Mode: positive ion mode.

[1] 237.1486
mass_to_charge 53.039, h 278, annotation C4H5+ (C10H16O3 lost)
mass_to_charge 55.055, h 221, annotation C4H7+ (C10H14O3 lost)
mass_to_charge 56.966, h 354
mass_to_charge 67.055, h 642, annotation C5H7+ (C9H14O3 lost)
mass_to_charge 69.071, h 188, annotation C5H9+ (C9H12O3 lost)
mass_to_charge 79.055, h 449, annotation C6H7+ (C8H14O3 lost)
mass_to_charge 81.034, h 509, annotation C5H5O+ (C9H16O2 lost)
mass_to_charge 81.071, h 999, annotation C6H9+ (C8H12O3 lost)
mass_to_charge 91.055, h 296, annotation C7H7+ (C7H14O3 lost)
mass_to_charge 93.071, h 638, annotation C7H9+ (C7H12O3 lost)
mass_to_charge 95.050, h 374, annotation C6H7O+ (C8H14O2 lost)
mass_to_charge 95.086, h 578, annotation C7H11+ (C7H10O3 lost)
mass_to_charge 105.070, h 203, annotation C8H9+ (C6H12O3 lost)
mass_to_charge 107.050, h 366, annotation C7H7O+ (C7H14O2 lost)
mass_to_charge 107.086, h 269, annotation C8H11+ (C6H10O3 lost)
mass_to_charge 117.070, h 196, annotation C9H9+ (C5H12O3 lost)
mass_to_charge 131.086, h 230, annotation C10H11+ (C4H10O3 lost)
mass_to_charge 135.117, h 319, annotation C10H15+ (C4H6O3 lost)
mass_to_charge 159.117, h 287, annotation C12H15+ (C2H6O3 lost)
mass_to_charge 177.128, h 223, annotation C12H17O+ (C2H4O2 lost)
mass_to_charge 187.112, h 228, annotation C13H15O+ (CH6O2 lost)
mass_to_charge 237.147, h 342, annotation precursor
The ion is C14H21O3+. Energy setting: 27.5.

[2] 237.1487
mass_to_charge 55.055, h 21, annotation C4H7+ (C10H14O3 lost)
mass_to_charge 67.055, h 35, annotation C5H7+ (C9H14O3 lost)
mass_to_charge 69.071, h 20, annotation C5H9+ (C9H12O3 lost)
mass_to_charge 79.055, h 46, annotation C6H7+ (C8H14O3 lost)
mass_to_charge 81.071, h 93, annotation C6H9+ (C8H12O3 lost)
mass_to_charge 83.050, h 14, annotation C5H7O+ (C9H14O2 lost)
mass_to_charge 83.086, h 12, annotation C6H11+ (C8H10O3 lost)
mass_to_charge 91.055, h 28, annotation C7H7+ (C7H14O3 lost)
mass_to_charge 93.070, h 32, annotation C7H9+ (C7H12O3 lost)
mass_to_charge 95.050, h 83, annotation C6H7O+ (C8H14O2 lost)
mass_to_charge 95.086, h 27, annotation C7H11+ (C7H10O3 lost)
mass_to_charge 105.070, h 18, annotation C8H9+ (C6H12O3 lost)
mass_to_charge 107.050, h 12, annotation C7H7O+ (C7H14O2 lost)
mass_to_charge 107.086, h 21, annotation C8H11+ (C6H10O3 lost)
mass_to_charge 108.057, h 67, annotation C7H8O+•
mass_to_charge 109.065, h 171, annotation C7H9O+ (C7H12O2 lost)
mass_to_charge 121.065, h 28, annotation C8H9O+ (C6H12O2 lost)
mass_to_charge 121.102, h 14, annotation C9H13+ (C5H8O3 lost)
mass_to_charge 131.086, h 18, annotation C10H11+ (C4H10O3 lost)
mass_to_charge 159.117, h 14, annotation C12H15+ (C2H6O3 lost)
mass_to_charge 219.139, h 22, annotation C14H19O2+ (H2O lost)
mass_to_charge 237.149, h 999, annotation precursor
The ion is C14H21O3+. Energy setting: 27.5.

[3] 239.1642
mass_to_charge 55.055, h 417, annotation C4H7+ (C10H16O3 lost)
mass_to_charge 59.050, h 234, annotation C3H7O+ (C11H16O2 lost)
mass_to_charge 67.055, h 587, annotation C5H7+ (C9H16O3 lost)
mass_to_charge 69.071, h 360, annotation C5H9+ (C9H14O3 lost)
mass_to_charge 71.050, h 274, annotation C4H7O+ (C10H16O2 lost)
mass_to_charge 79.055, h 491, annotation C6H7+ (C8H16O3 lost)
mass_to_charge 81.071, h 702, annotation C6H9+ (C8H14O3 lost)
mass_to_charge 91.055, h 443, annotation C7H7+ (C7H16O3 lost)
mass_to_charge 93.071, h 569, annotation C7H9+ (C7H14O3 lost)
mass_to_charge 95.050, h 718, annotation C6H7O+ (C8H16O2 lost)
mass_to_charge 95.086, h 516, annotation C7H11+ (C7H12O3 lost)
mass_to_charge 97.065, h 459, annotation C6H9O+ (C8H14O2 lost)
mass_to_charge 99.045, h 250, annotation C5H7O2+ (C9H16O lost)
mass_to_charge 105.070, h 571, annotation C8H9+ (C6H14O3 lost)
mass_to_charge 107.050, h 387, annotation C7H7O+ (C7H16O2 lost)
mass_to_charge 107.086, h 342, annotation C8H11+ (C6H12O3 lost)
mass_to_charge 109.102, h 274, annotation C8H13+ (C6H10O3 lost)
mass_to_charge 119.086, h 412, annotation C9H11+ (C5H12O3 lost)
mass_to_charge 133.065, h 287
mass_to_charge 133.101, h 264, annotation C10H13+ (C4H10O3 lost)
mass_to_charge 179.143, h 652, annotation C12H19O+ (C2H4O2 lost)
mass_to_charge 221.154, h 999, annotation C14H21O2+ (H2O lost)
The ion is C14H23O3+. Energy setting: 27.5.

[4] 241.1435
mass_to_charge 55.055, h 74, annotation C4H7+ (C9H14O4 lost)
mass_to_charge 67.055, h 102, annotation C5H7+ (C8H14O4 lost)
mass_to_charge 69.071, h 47, annotation C5H9+ (C8H12O4 lost)
mass_to_charge 79.055, h 158, annotation C6H7+ (C7H14O4 lost)
mass_to_charge 81.071, h 122, annotation C6H9+ (C7H12O4 lost)
mass_to_charge 83.086, h 73, annotation C6H11+ (C7H10O4 lost)
mass_to_charge 91.055, h 47, annotation C7H7+ (C6H14O4 lost)
mass_to_charge 93.071, h 242, annotation C7H9+ (C6H12O4 lost)
mass_to_charge 95.050, h 46, annotation C6H7O+ (C7H14O3 lost)
mass_to_charge 95.086, h 274, annotation C7H11+ (C6H10O4 lost)
mass_to_charge 105.070, h 41, annotation C8H9+ (C5H12O4 lost)
mass_to_charge 107.050, h 64, annotation C7H7O+ (C6H14O3 lost)
mass_to_charge 107.086, h 186, annotation C8H11+ (C5H10O4 lost)
mass_to_charge 117.070, h 60, annotation C9H9+ (C4H12O4 lost)
mass_to_charge 119.086, h 68, annotation C9H11+ (C4H10O4 lost)
mass_to_charge 121.101, h 92, annotation C9H13+ (C4H8O4 lost)
mass_to_charge 135.117, h 333, annotation C10H15+ (C3H6O4 lost)
mass_to_charge 145.101, h 200, annotation C11H13+ (C2H8O4 lost)
mass_to_charge 163.112, h 458, annotation C11H15O+ (C2H6O3 lost)
mass_to_charge 181.122, h 113, annotation C11H17O2+ (C2H4O2 lost)
mass_to_charge 227.128, h 999, annotation C12H19O4+ (CH2 lost)
Ion C13H21O4+, likely [M+H]+ of C13H20O4; structure open. Energy setting: 27.5.

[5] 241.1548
mass_to_charge 58.066, h 147, annotation C3H8N+ (C9H13NO3 lost)
mass_to_charge 70.066, h 25, annotation C4H8N+ (C8H13NO3 lost)
mass_to_charge 84.081, h 78, annotation C5H10N+ (C7H11NO3 lost)
mass_to_charge 98.097, h 11, annotation C6H12N+ (C6H9NO3 lost)
mass_to_charge 128.107, h 37, annotation C7H14NO+ (C5H7NO2 lost)
mass_to_charge 144.102, h 9, annotation C7H14NO2+ (C5H7NO lost)
mass_to_charge 164.071, h 14, annotation C9H10NO2+ (C3H11NO lost)
mass_to_charge 168.102, h 8, annotation C9H14NO2+ (C3H7NO lost)
mass_to_charge 196.097, h 52, annotation C10H14NO3+ (C2H7N lost)
mass_to_charge 241.155, h 999, annotation precursor
The ion is C12H21N2O3+. Likely class: Carboxylic acids and derivatives. Energy setting: 27.5.
Structure candidates, most likely first: N,N-dimethyl-prolyl-proline, C[N+]1(C)CCCC1C(=O)N1CCCC1C(=O)O as [M]+: 0.30; CN(C)CCC=CC(=O)N1CCCC1C(=O)O as [M+H]+ (in silico): 0.03; not listed: 0.67

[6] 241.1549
mass_to_charge 58.066, h 145, annotation C3H8N+ (C9H13NO3 lost)
mass_to_charge 70.066, h 25, annotation C4H8N+ (C8H13NO3 lost)
mass_to_charge 84.081, h 87, annotation C5H10N+ (C7H11NO3 lost)
mass_to_charge 98.097, h 12, annotation C6H12N+ (C6H9NO3 lost)
mass_to_charge 98.976, h 13
mass_to_charge 128.107, h 28, annotation C7H14NO+ (C5H7NO2 lost)
mass_to_charge 144.102, h 12, annotation C7H14NO2+ (C5H7NO lost)
mass_to_charge 164.071, h 43, annotation C9H10NO2+ (C3H11NO lost)
mass_to_charge 168.102, h 11, annotation C9H14NO2+ (C3H7NO lost)
mass_to_charge 196.097, h 51, annotation C10H14NO3+ (C2H7N lost)
mass_to_charge 241.155, h 999, annotation precursor
The ion is C12H21N2O3+. Likely class: Carboxylic acids and derivatives. Energy setting: 27.5.
Structure candidates, most likely first: N,N-dimethyl-prolyl-proline, C[N+]1(C)CCCC1C(=O)N1CCCC1C(=O)O as [M]+: 0.30; CN(C)CCC=CC(=O)N1CCCC1C(=O)O as [M+H]+ (in silico): 0.03; not listed: 0.67

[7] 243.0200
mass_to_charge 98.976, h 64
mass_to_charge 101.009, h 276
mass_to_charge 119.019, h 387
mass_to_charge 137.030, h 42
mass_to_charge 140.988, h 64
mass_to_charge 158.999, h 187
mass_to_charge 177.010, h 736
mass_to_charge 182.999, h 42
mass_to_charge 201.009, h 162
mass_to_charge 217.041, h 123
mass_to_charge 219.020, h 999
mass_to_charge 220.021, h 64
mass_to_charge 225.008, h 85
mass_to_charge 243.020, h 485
No annotation. Energy setting: 27.5.

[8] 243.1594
mass_to_charge 55.055, h 197, annotation C4H7+ (C9H16O4 lost)
mass_to_charge 67.055, h 199, annotation C5H7+ (C8H16O4 lost)
mass_to_charge 79.055, h 169, annotation C6H7+ (C7H16O4 lost)
mass_to_charge 81.034, h 700, annotation C5H5O+ (C8H18O3 lost)
mass_to_charge 81.071, h 269, annotation C6H9+ (C7H14O4 lost)
mass_to_charge 83.050, h 260, annotation C5H7O+ (C8H16O3 lost)
mass_to_charge 83.086, h 289, annotation C6H11+ (C7H12O4 lost)
mass_to_charge 91.055, h 253, annotation C7H7+ (C6H16O4 lost)
mass_to_charge 93.070, h 122, annotation C7H9+ (C6H14O4 lost)
mass_to_charge 95.050, h 247, annotation C6H7O+ (C7H16O3 lost)
mass_to_charge 105.070, h 178, annotation C8H9+ (C5H14O4 lost)
mass_to_charge 111.081, h 131, annotation C7H11O+ (C6H12O3 lost)
mass_to_charge 119.086, h 163, annotation C9H11+ (C4H12O4 lost)
mass_to_charge 129.070, h 85, annotation C10H9+ (C3H14O4 lost)
mass_to_charge 131.086, h 111, annotation C10H11+ (C3H12O4 lost)
mass_to_charge 133.101, h 96, annotation C10H13+ (C3H10O4 lost)
mass_to_charge 147.117, h 145, annotation C11H15+ (C2H8O4 lost)
mass_to_charge 157.101, h 135, annotation C12H13+ (CH10O4 lost)
mass_to_charge 175.112, h 198, annotation C12H15O+ (CH8O3 lost)
mass_to_charge 193.123, h 999, annotation C12H17O2+ (CH6O2 lost)
mass_to_charge 211.133, h 904, annotation C12H19O3+ (CH4O lost)
mass_to_charge 225.148, h 143, annotation C13H21O3+ (H2O lost)
Ion C13H23O4+, likely [M+H]+ of C13H22O4; structure open. Energy setting: 27.5.

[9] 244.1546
mass_to_charge 60.082, h 42, annotation C3H10N+ (C9H12O4 lost)
mass_to_charge 83.050, h 231, annotation C5H7O+ (C7H15NO3 lost)
mass_to_charge 85.029, h 999, annotation C4H5O2+ (C8H17NO2 lost)
mass_to_charge 101.060, h 61, annotation C5H9O2+ (C7H13NO2 lost)
mass_to_charge 185.081, h 274, annotation C9H13O4+ (C3H9N lost)
mass_to_charge 244.155, h 331, annotation precursor
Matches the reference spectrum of CAR 5:1: C12H22NO4, ion [M]+. Class: acylcarnitine. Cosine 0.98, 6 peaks. Energy setting: 27.5.

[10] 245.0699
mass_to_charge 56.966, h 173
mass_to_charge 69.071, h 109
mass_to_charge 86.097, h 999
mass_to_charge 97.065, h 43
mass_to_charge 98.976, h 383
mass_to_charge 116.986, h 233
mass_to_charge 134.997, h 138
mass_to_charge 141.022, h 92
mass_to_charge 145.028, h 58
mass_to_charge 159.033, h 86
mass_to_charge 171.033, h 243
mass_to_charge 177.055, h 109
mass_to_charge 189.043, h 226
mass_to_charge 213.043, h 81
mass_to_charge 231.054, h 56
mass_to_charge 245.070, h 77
No annotation. Energy setting: 27.5.

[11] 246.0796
mass_to_charge 81.058, h 41
mass_to_charge 96.081, h 159, annotation C6H10N+ (C4H6O4S lost)
mass_to_charge 110.060, h 62, annotation C6H8NO+ (C4H8O3S lost)
mass_to_charge 124.076, h 999, annotation C7H10NO+ (C3H6O3S lost)
mass_to_charge 125.084, h 53
The ion is C10H16NO4S+. Energy setting: 27.5.

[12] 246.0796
mass_to_charge 81.058, h 41
mass_to_charge 96.081, h 159, annotation C6H10N+ (C4H6O4S lost)
mass_to_charge 110.060, h 62, annotation C6H8NO+ (C4H8O3S lost)
mass_to_charge 124.076, h 999, annotation C7H10NO+ (C3H6O3S lost)
mass_to_charge 125.084, h 53
The ion is C10H16NO4S+. Energy setting: 27.5.

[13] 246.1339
mass_to_charge 68.050, h 56, annotation C4H6N+ (C7H14O5 lost)
mass_to_charge 69.071, h 61, annotation C5H9+ (C6H11NO5 lost)
mass_to_charge 86.024, h 41, annotation C3H4NO2+ (C8H16O3 lost)
mass_to_charge 86.061, h 133, annotation C4H8NO+ (C7H12O4 lost)
mass_to_charge 104.071, h 480, annotation C4H10NO2+ (C7H10O3 lost)
mass_to_charge 125.060, h 40, annotation C7H9O2+ (C4H11NO3 lost)
mass_to_charge 130.050, h 239, annotation C5H8NO3+ (C6H12O2 lost)
mass_to_charge 200.128, h 482, annotation C10H18NO3+ (CH2O2 lost)
mass_to_charge 228.123, h 999, annotation C11H18NO4+ (H2O lost)
mass_to_charge 246.134, h 276, annotation precursor
Ion C11H20NO5+, likely [M+H]+ of C11H19NO5; structure open. Energy setting: 27.5.

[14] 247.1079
mass_to_charge 115.055, h 41, annotation C9H7+ (C4H8N2O3 lost)
mass_to_charge 118.066, h 147, annotation C8H8N+ (*c1c[nH]c2ccccc12)
mass_to_charge 130.065, h 408, annotation C9H8N+ indolylmethyl (quinolinium)
mass_to_charge 132.081, h 311, annotation C9H10N+ (*Cc1c[nH]c2ccccc12)
mass_to_charge 142.065, h 88, annotation C10H8N+ (C3H7NO3 lost)
mass_to_charge 144.081, h 104, annotation C10H10N+ (C3H5NO3 lost)
mass_to_charge 146.060, h 513, annotation C9H8NO+ (C4H7NO2 lost)
mass_to_charge 159.092, h 999, annotation C10H11N2+ tryptophan immonium
mass_to_charge 160.076, h 49, annotation C10H10NO+ (C3H5NO2 lost)
mass_to_charge 170.060, h 217, annotation C11H8NO+ (C2H7NO2 lost)
mass_to_charge 187.087, h 115, annotation C11H11N2O+ (C2H4O2 lost)
mass_to_charge 188.071, h 851, annotation C11H10NO2+ (*C(Cc1c[nH]c2ccccc12)C(=O)O)
mass_to_charge 201.102, h 634, annotation C12H13N2O+ (CH2O2 lost)
mass_to_charge 205.097, h 224, annotation C11H13N2O2+ (C2H2O lost)
mass_to_charge 229.098, h 74, annotation C13H13N2O2+ (H2O lost)
Level 2: N-Acetyltryptophan | C13H14N2O3 | [M+H]+ | CC(=O)NC(Cc1c[nH]c2ccccc12)C(=O)O. Belongs to Organic acids and derivatives > Carboxylic acids and derivatives. Energy setting: 27.5.

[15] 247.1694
mass_to_charge 55.055, h 238, annotation C4H7+ (C12H16O2 lost)
mass_to_charge 67.055, h 209, annotation C5H7+ (C11H16O2 lost)
mass_to_charge 81.071, h 342, annotation C6H9+ (C10H14O2 lost)
mass_to_charge 83.050, h 224, annotation C5H7O+ (C11H16O lost)
mass_to_charge 91.055, h 287, annotation C7H7+ (C9H16O2 lost)
mass_to_charge 93.071, h 440, annotation C7H9+ (C9H14O2 lost)
mass_to_charge 95.086, h 380, annotation C7H11+ (C9H12O2 lost)
mass_to_charge 105.070, h 508, annotation C8H9+ (C8H14O2 lost)
mass_to_charge 107.086, h 440, annotation C8H11+ (C8H12O2 lost)
mass_to_charge 119.086, h 429, annotation C9H11+ (C7H12O2 lost)
mass_to_charge 121.101, h 323, annotation C9H13+ (C7H10O2 lost)
mass_to_charge 131.086, h 327, annotation C10H11+ (C6H12O2 lost)
mass_to_charge 133.101, h 306, annotation C10H13+ (C6H10O2 lost)
mass_to_charge 135.081, h 263, annotation C9H11O+ (C7H12O lost)
mass_to_charge 145.101, h 693, annotation C11H13+ (C5H10O2 lost)
mass_to_charge 147.081, h 217, annotation C10H11O+ (C6H12O lost)
mass_to_charge 147.117, h 220, annotation C11H15+ (C5H8O2 lost)
mass_to_charge 159.117, h 382, annotation C12H15+ (C4H8O2 lost)
mass_to_charge 173.096, h 250, annotation C12H13O+ (C4H10O lost)
mass_to_charge 191.107, h 219, annotation C12H15O2+ (C4H8 lost)
mass_to_charge 229.159, h 559, annotation C16H21O+ (H2O lost)
mass_to_charge 247.170, h 999, annotation precursor
The ion is C16H23O2+. Energy setting: 27.5.

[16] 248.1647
mass_to_charge 56.966, h 10
mass_to_charge 91.055, h 5, annotation C7H7+ (C8H15NO2 lost)
mass_to_charge 98.976, h 17
mass_to_charge 105.070, h 7, annotation C8H9+ (C7H13NO2 lost)
mass_to_charge 116.986, h 5
mass_to_charge 118.066, h 47, annotation C8H8N+ (C7H14O2 lost)
mass_to_charge 132.081, h 23, annotation C9H10N+ (C6H12O2 lost)
mass_to_charge 133.089, h 5
mass_to_charge 134.097, h 12, annotation C9H12N+ (C6H10O2 lost)
mass_to_charge 146.096, h 17, annotation C10H12N+ (C5H10O2 lost)
mass_to_charge 158.996, h 9
mass_to_charge 160.112, h 7, annotation C11H14N+ (C4H8O2 lost)
mass_to_charge 174.128, h 6, annotation C12H16N+ (C3H6O2 lost)
mass_to_charge 176.144, h 108, annotation C12H18N+ (C3H4O2 lost)
mass_to_charge 190.086, h 109, annotation C11H12NO2+ (C4H10 lost)
mass_to_charge 202.159, h 17, annotation C14H20N+ (CH2O2 lost)
mass_to_charge 203.167, h 9
mass_to_charge 204.102, h 57, annotation C12H14NO2+ (C3H8 lost)
mass_to_charge 205.110, h 15, annotation C12H15NO2+•
mass_to_charge 218.118, h 47, annotation C13H16NO2+ (C2H6 lost)
mass_to_charge 236.099, h 6
mass_to_charge 248.165, h 999, annotation precursor
Ion C15H22NO2+, likely [M+H]+ of C15H21NO2; structure open. Energy setting: 27.5.

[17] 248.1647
mass_to_charge 56.966, h 10
mass_to_charge 91.055, h 5, annotation C7H7+ (C8H15NO2 lost)
mass_to_charge 98.976, h 17
mass_to_charge 105.070, h 7, annotation C8H9+ (C7H13NO2 lost)
mass_to_charge 116.986, h 5
mass_to_charge 118.066, h 47, annotation C8H8N+ (C7H14O2 lost)
mass_to_charge 132.081, h 23, annotation C9H10N+ (C6H12O2 lost)
mass_to_charge 133.089, h 5
mass_to_charge 134.097, h 12, annotation C9H12N+ (C6H10O2 lost)
mass_to_charge 146.096, h 17, annotation C10H12N+ (C5H10O2 lost)
mass_to_charge 158.996, h 9
mass_to_charge 160.112, h 7, annotation C11H14N+ (C4H8O2 lost)
mass_to_charge 174.128, h 6, annotation C12H16N+ (C3H6O2 lost)
mass_to_charge 176.144, h 108, annotation C12H18N+ (C3H4O2 lost)
mass_to_charge 190.086, h 109, annotation C11H12NO2+ (C4H10 lost)
mass_to_charge 202.159, h 17, annotation C14H20N+ (CH2O2 lost)
mass_to_charge 203.167, h 9
mass_to_charge 204.102, h 57, annotation C12H14NO2+ (C3H8 lost)
mass_to_charge 205.110, h 15, annotation C12H15NO2+•
mass_to_charge 218.118, h 47, annotation C13H16NO2+ (C2H6 lost)
mass_to_charge 236.099, h 6
mass_to_charge 248.165, h 999, annotation precursor
Ion C15H22NO2+, likely [M+H]+ of C15H21NO2; structure open. Energy setting: 27.5.

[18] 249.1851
mass_to_charge 55.055, h 234, annotation C4H7+ (C12H18O2 lost)
mass_to_charge 67.055, h 394, annotation C5H7+ (C11H18O2 lost)
mass_to_charge 69.071, h 316, annotation C5H9+ (C11H16O2 lost)
mass_to_charge 79.055, h 804, annotation C6H7+ (C10H18O2 lost)
mass_to_charge 81.071, h 492, annotation C6H9+ (C10H16O2 lost)
mass_to_charge 91.055, h 380, annotation C7H7+ (C9H18O2 lost)
mass_to_charge 93.070, h 999, annotation C7H9+ (C9H16O2 lost)
mass_to_charge 95.050, h 207, annotation C6H7O+ (C10H18O lost)
mass_to_charge 95.086, h 306, annotation C7H11+ (C9H14O2 lost)
mass_to_charge 105.070, h 320, annotation C8H9+ (C8H16O2 lost)
mass_to_charge 107.086, h 851, annotation C8H11+ (C8H14O2 lost)
mass_to_charge 109.065, h 606, annotation C7H9O+ (C9H16O lost)
mass_to_charge 109.102, h 420, annotation C8H13+ (C8H12O2 lost)
mass_to_charge 119.086, h 275, annotation C9H11+ (C7H14O2 lost)
mass_to_charge 121.102, h 540, annotation C9H13+ (C7H12O2 lost)
mass_to_charge 131.086, h 146, annotation C10H11+ (C6H14O2 lost)
mass_to_charge 133.101, h 233, annotation C10H13+ (C6H12O2 lost)
mass_to_charge 135.081, h 181, annotation C9H11O+ (C7H14O lost)
mass_to_charge 135.117, h 303, annotation C10H15+ (C6H10O2 lost)
mass_to_charge 173.133, h 153, annotation C13H17+ (C3H8O2 lost)
mass_to_charge 231.174, h 159, annotation C16H23O+ (H2O lost)
mass_to_charge 249.185, h 834, annotation precursor
The ion is C16H25O2+. Energy setting: 27.5.

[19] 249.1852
mass_to_charge 53.039, h 76, annotation C4H5+ (C12H20O2 lost)
mass_to_charge 55.055, h 41, annotation C4H7+ (C12H18O2 lost)
mass_to_charge 67.055, h 264, annotation C5H7+ (C11H18O2 lost)
mass_to_charge 79.055, h 354, annotation C6H7+ (C10H18O2 lost)
mass_to_charge 81.071, h 120, annotation C6H9+ (C10H16O2 lost)
mass_to_charge 91.055, h 389, annotation C7H7+ (C9H18O2 lost)
mass_to_charge 93.071, h 999, annotation C7H9+ (C9H16O2 lost)
mass_to_charge 95.050, h 72, annotation C6H7O+ (C10H18O lost)
mass_to_charge 95.086, h 110, annotation C7H11+ (C9H14O2 lost)
mass_to_charge 105.070, h 74, annotation C8H9+ (C8H16O2 lost)
mass_to_charge 107.086, h 194, annotation C8H11+ (C8H14O2 lost)
mass_to_charge 117.070, h 45, annotation C9H9+ (C7H16O2 lost)
mass_to_charge 119.086, h 117, annotation C9H11+ (C7H14O2 lost)
mass_to_charge 121.102, h 324, annotation C9H13+ (C7H12O2 lost)
mass_to_charge 131.086, h 55, annotation C10H11+ (C6H14O2 lost)
mass_to_charge 133.101, h 147, annotation C10H13+ (C6H12O2 lost)
mass_to_charge 135.117, h 74, annotation C10H15+ (C6H10O2 lost)
mass_to_charge 157.102, h 47
mass_to_charge 175.149, h 54, annotation C13H19+ (C3H6O2 lost)
mass_to_charge 199.148, h 98, annotation C15H19+ (CH6O2 lost)
mass_to_charge 217.159, h 86, annotation C15H21O+ (CH4O lost)
mass_to_charge 249.185, h 220, annotation precursor
The ion is C16H25O2+. Energy setting: 27.5.

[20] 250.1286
mass_to_charge 85.029, h 148, annotation C4H5O2+ (C6H15NO4 lost)
mass_to_charge 88.076, h 999, annotation C4H10NO+ (C6H10O5 lost)
mass_to_charge 136.062, h 91
mass_to_charge 250.129, h 50, annotation precursor
Ion C10H20NO6+, likely [M+H]+ of C10H19NO6; structure open. Energy setting: 27.5.
Structure candidates for C10H19NO6 [M+H]+, most likely first: 2-(hydroxymethyl)-6-morpholin-4-yloxane-3,4,5-triol, OCC1OC(N2CCOCC2)C(O)C(O)C1O: 0.09; N-[3,4,5-trihydroxy-6-(hydroxymethyl)oxan-2-yl]butanamide, CCCC(=O)NC1OC(CO)C(O)C(O)C1O: 0.03; not listed: 0.88

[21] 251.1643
mass_to_charge 71.050, h 503, annotation C4H7O+ (C11H16O2 lost)
mass_to_charge 81.071, h 186, annotation C6H9+ (C9H14O3 lost)
mass_to_charge 93.071, h 146, annotation C7H9+ (C8H14O3 lost)
mass_to_charge 95.050, h 159, annotation C6H7O+ (C9H16O2 lost)
mass_to_charge 95.086, h 155, annotation C7H11+ (C8H12O3 lost)
mass_to_charge 97.065, h 161, annotation C6H9O+ (C9H14O2 lost)
mass_to_charge 98.985, h 480
mass_to_charge 105.070, h 171, annotation C8H9+ (C7H14O3 lost)
mass_to_charge 107.086, h 228, annotation C8H11+ (C7H12O3 lost)
mass_to_charge 109.102, h 155, annotation C8H13+ (C7H10O3 lost)
mass_to_charge 119.086, h 317, annotation C9H11+ (C6H12O3 lost)
mass_to_charge 121.101, h 340, annotation C9H13+ (C6H10O3 lost)
mass_to_charge 125.060, h 179, annotation C7H9O2+ (C8H14O lost)
mass_to_charge 137.096, h 511, annotation C9H13O+ (C6H10O2 lost)
mass_to_charge 145.102, h 256, annotation C11H13+ (C4H10O3 lost)
mass_to_charge 147.080, h 719, annotation C10H11O+ (C5H12O2 lost)
mass_to_charge 149.096, h 152, annotation C10H13O+ (C5H10O2 lost)
mass_to_charge 163.112, h 501, annotation C11H15O+ (C4H8O2 lost)
mass_to_charge 175.112, h 170, annotation C12H15O+ (C3H8O2 lost)
mass_to_charge 179.143, h 204, annotation C12H19O+ (C3H4O2 lost)
mass_to_charge 233.154, h 670, annotation C15H21O2+ (H2O lost)
mass_to_charge 251.164, h 999, annotation precursor
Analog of 1-methyl-4-(6-methylhept-5-en-2-yl)-2,3-dioxabicyclo[2.2.2]oct-5-ene (CC(C)=CCCC(C)C12C=CC(C)(CC1)OO2); mass difference +13.9793, +O -H2. 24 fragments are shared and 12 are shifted. That gives C15H22O3 ([M+H]+). Treat the relationship as a lead only. Energy setting: 27.5.

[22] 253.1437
mass_to_charge 67.055, h 225, annotation C5H7+ (C9H14O4 lost)
mass_to_charge 79.055, h 292, annotation C6H7+ (C8H14O4 lost)
mass_to_charge 81.071, h 558, annotation C6H9+ (C8H12O4 lost)
mass_to_charge 91.055, h 452, annotation C7H7+ (C7H14O4 lost)
mass_to_charge 93.070, h 418, annotation C7H9+ (C7H12O4 lost)
mass_to_charge 95.086, h 234, annotation C7H11+ (C7H10O4 lost)
mass_to_charge 97.065, h 165, annotation C6H9O+ (C8H12O3 lost)
mass_to_charge 98.985, h 335
mass_to_charge 105.070, h 407, annotation C8H9+ (C6H12O4 lost)
mass_to_charge 107.086, h 225, annotation C8H11+ (C6H10O4 lost)
mass_to_charge 109.065, h 324, annotation C7H9O+ (C7H12O3 lost)
mass_to_charge 119.086, h 185, annotation C9H11+ (C5H10O4 lost)
mass_to_charge 121.065, h 999, annotation C8H9O+ (C6H12O3 lost)
mass_to_charge 133.101, h 489, annotation C10H13+ (C4H8O4 lost)
mass_to_charge 147.117, h 283, annotation C11H15+ (C3H6O4 lost)
mass_to_charge 171.117, h 175, annotation C13H15+ (CH6O4 lost)
mass_to_charge 175.112, h 181, annotation C12H15O+ (C2H6O3 lost)
mass_to_charge 189.128, h 242, annotation C13H17O+ (CH2O2 + H2O lost)
mass_to_charge 199.112, h 329, annotation C14H15O+ (3 H2O lost)
mass_to_charge 217.122, h 944, annotation C14H17O2+ (2 H2O lost)
mass_to_charge 235.133, h 475, annotation C14H19O3+ (H2O lost)
mass_to_charge 253.143, h 468, annotation precursor
The ion is C14H21O4+. Energy setting: 27.5.

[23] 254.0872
mass_to_charge 61.029, h 61, annotation C2H5O2+ (C6H11NO6 lost)
mass_to_charge 71.014, h 80, annotation C3H3O2+ (C5H13NO6 lost)
mass_to_charge 75.045, h 123, annotation C3H7O2+ (C5H9NO6 lost)
mass_to_charge 87.045, h 59, annotation C4H7O2+ (C4H9NO6 lost)
mass_to_charge 103.039, h 192, annotation C4H7O3+ (C4H9NO5 lost)
mass_to_charge 131.034, h 64, annotation C5H7O4+ (C3H9NO4 lost)
mass_to_charge 159.029, h 507, annotation C6H7O5+ (C2H9NO3 lost)
mass_to_charge 219.050, h 999, annotation C8H11O7+ (H2O + NH3 lost)
Ion C8H16NO8+, likely [M+NH4]+ of C8H12O8; structure open. Energy setting: 27.5.
Structure candidates for C8H12O8 [M+NH4]+, most likely first: COC(=O)C(O)C(O)(C(=O)OC)C(=O)OC (in silico): 0.13; COC(=O)C(O)C(O)(CC(=O)O)C(=O)OC: 0.09; not listed: 0.78

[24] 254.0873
mass_to_charge 61.029, h 73, annotation C2H5O2+ (C6H11NO6 lost)
mass_to_charge 71.014, h 58, annotation C3H3O2+ (C5H13NO6 lost)
mass_to_charge 75.045, h 167, annotation C3H7O2+ (C5H9NO6 lost)
mass_to_charge 103.039, h 170, annotation C4H7O3+ (C4H9NO5 lost)
mass_to_charge 131.034, h 53, annotation C5H7O4+ (C3H9NO4 lost)
mass_to_charge 159.029, h 400, annotation C6H7O5+ (C2H9NO3 lost)
mass_to_charge 187.023, h 56
mass_to_charge 210.149, h 58
mass_to_charge 219.050, h 999, annotation C8H11O7+ (H2O + NH3 lost)
Ion C8H16NO8+, likely [M+NH4]+ of C8H12O8; structure open. Energy setting: 27.5.
Structure candidates for C8H12O8 [M+NH4]+, most likely first: COC(=O)C(O)C(O)(C(=O)OC)C(=O)OC (in silico): 0.13; COC(=O)C(O)C(O)(CC(=O)O)C(=O)OC: 0.09; not listed: 0.78

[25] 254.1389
mass_to_charge 60.082, h 838, annotation C3H10N+ (C10H10O4 lost)
mass_to_charge 65.040, h 43, annotation C5H5+ (C8H15NO4 lost)
mass_to_charge 91.055, h 74, annotation C7H7+ (C6H13NO4 lost)
mass_to_charge 93.034, h 258, annotation C6H5O+ (C7H15NO3 lost)
mass_to_charge 111.044, h 93, annotation C6H7O2+ (C7H13NO2 lost)
mass_to_charge 119.050, h 60, annotation C8H7O+ (C5H13NO3 lost)
mass_to_charge 125.060, h 437, annotation C7H9O2+ (C6H11NO2 lost)
mass_to_charge 149.060, h 864, annotation C9H9O2+ (C4H11NO2 lost)
mass_to_charge 153.055, h 999, annotation C8H9O3+ (C5H11NO lost)
mass_to_charge 177.055, h 58, annotation C10H9O3+ (C3H11NO lost)
mass_to_charge 195.065, h 749, annotation C10H11O4+ (C3H9N lost)
mass_to_charge 254.139, h 684, annotation precursor
The ion is C13H20NO4+. Likely class: Carboxylic acids and derivatives. Energy setting: 27.5.

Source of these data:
Source given for the study: Calystegia hederacea
Mass spectrometer: Q Exactive
Title: Reference metabolome of Calystegia hederacea, several tissues, redundant spectra removed
